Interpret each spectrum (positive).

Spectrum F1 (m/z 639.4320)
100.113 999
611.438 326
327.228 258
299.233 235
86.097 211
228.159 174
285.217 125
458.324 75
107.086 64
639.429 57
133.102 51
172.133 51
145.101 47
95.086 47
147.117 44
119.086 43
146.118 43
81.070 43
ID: Fragment formulas: 611.438 C32H59N4O7+, 327.228 C17H31N2O4+, 100.113 C6H14N+. C33H59N4O8+; most likely C33H58N4O8 as [M+H]+. No structure assigned. Class: Peptidomimetics. It comes off at 665 s.
Candidates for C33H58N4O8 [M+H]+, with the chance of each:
30% Sporidesmolide-I, CC(C)CC1N=C(O)C(C(C)C)N=C(O)C(C(C)C)OC(=O)C(CC(C)C)N(C)C(=O)C(C(C)C)N=C(O)C(C(C)C)OC1=O
15% CC(C)CC1NC(=O)C(C(C)C)NC(=O)CC(C)COC(=O)C(CC(C)C)N(C)C(=O)C(C(C)C)NC(=O)C(C(C)C)OC1=O
55% something else

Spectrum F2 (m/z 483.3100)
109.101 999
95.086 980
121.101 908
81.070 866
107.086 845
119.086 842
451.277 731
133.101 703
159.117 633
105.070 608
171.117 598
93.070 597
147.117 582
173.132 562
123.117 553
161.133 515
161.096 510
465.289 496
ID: Fragments: 109.101 C8H13+, 107.086 C8H11+, 95.086 C7H11+, 81.070 C6H9+. The ion is C30H43O5+. It comes off at 672 s.

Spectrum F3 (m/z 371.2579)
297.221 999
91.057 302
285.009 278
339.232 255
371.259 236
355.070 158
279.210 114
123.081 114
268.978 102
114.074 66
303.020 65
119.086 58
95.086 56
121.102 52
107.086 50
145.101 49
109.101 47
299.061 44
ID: The ion is C24H35O3+. It comes off at 669 s.

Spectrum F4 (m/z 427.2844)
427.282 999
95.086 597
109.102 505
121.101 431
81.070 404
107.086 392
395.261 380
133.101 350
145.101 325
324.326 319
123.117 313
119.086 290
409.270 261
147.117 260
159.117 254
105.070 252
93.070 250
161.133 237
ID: Assigned ions: 109.102 C8H13+, 107.086 C8H11+, 95.086 C7H11+, 81.070 C6H9+. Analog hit: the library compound | CC1(C(=O)O)CCC2(C)CCC3(C)C(=C2C1)CC(=O)C1C2(C)CCC(=O)C(C)(C)C2CCC13C | [M+H]+ | delta -42.0470 | -C3H6. Formula C27H38O4, [M+H]+. Treat the relationship as a lead only. It comes off at 665 s.

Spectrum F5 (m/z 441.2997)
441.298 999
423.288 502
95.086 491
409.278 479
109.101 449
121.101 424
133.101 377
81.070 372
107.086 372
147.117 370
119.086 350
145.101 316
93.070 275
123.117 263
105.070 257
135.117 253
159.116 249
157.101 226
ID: Peaks explained: 423.288 C28H39O3+, 147.117 C11H15+, 109.101 C8H13+, 107.086 C8H11+, 95.086 C7H11+, 81.070 C6H9+. The ion is C28H41O4+. It comes off at 664 s.

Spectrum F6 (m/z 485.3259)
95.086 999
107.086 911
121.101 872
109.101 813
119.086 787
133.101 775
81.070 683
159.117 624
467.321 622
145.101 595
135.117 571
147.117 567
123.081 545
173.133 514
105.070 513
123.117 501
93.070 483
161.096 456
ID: Fragments: 135.117 C10H15+, 119.086 C9H11+, 109.101 C8H13+, 107.086 C8H11+, 95.086 C7H11+, 81.070 C6H9+. The ion is C30H45O5+. Class: Prenol lipids. It comes off at 652 s.

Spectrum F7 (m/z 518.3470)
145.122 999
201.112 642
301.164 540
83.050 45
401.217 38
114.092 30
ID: Peaks explained: 301.164 C15H25O6+, 201.112 C10H17O4+, 145.122 C8H17O2+. The ion is best explained as C30H48NO6+. It comes off at 666 s.

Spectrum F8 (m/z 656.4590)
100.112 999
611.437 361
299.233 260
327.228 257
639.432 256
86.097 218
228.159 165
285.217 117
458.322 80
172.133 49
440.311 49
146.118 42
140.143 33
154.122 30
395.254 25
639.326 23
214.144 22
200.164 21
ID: Fragment formulas: 611.437 C32H59N4O7+, 100.112 C6H14N+. C33H62N5O8+; most likely C33H58N4O8 as [M+NH4]+. No structure assigned. Class: Peptidomimetics. It comes off at 653 s.
Candidates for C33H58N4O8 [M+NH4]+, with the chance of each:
16% CC(C)CC1NC(=O)C(C(C)C)NC(=O)CC(C)COC(=O)C(CC(C)C)N(C)C(=O)C(C(C)C)NC(=O)C(C(C)C)OC1=O
7% Sporidesmolide-I, CC(C)CC1N=C(O)C(C(C)C)N=C(O)C(C(C)C)OC(=O)C(CC(C)C)N(C)C(=O)C(C(C)C)N=C(O)C(C(C)C)OC1=O
77% something else

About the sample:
Source given for the study: environmental samples
Mass spectrometer: Q Exactive
Preparation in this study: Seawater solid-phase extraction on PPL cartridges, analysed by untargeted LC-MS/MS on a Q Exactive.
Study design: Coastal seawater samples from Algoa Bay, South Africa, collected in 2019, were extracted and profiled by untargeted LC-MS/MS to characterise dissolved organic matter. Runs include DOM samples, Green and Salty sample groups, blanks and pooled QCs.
Extract: PPL solid-phase extraction
Material: coastal sea water DOM
Data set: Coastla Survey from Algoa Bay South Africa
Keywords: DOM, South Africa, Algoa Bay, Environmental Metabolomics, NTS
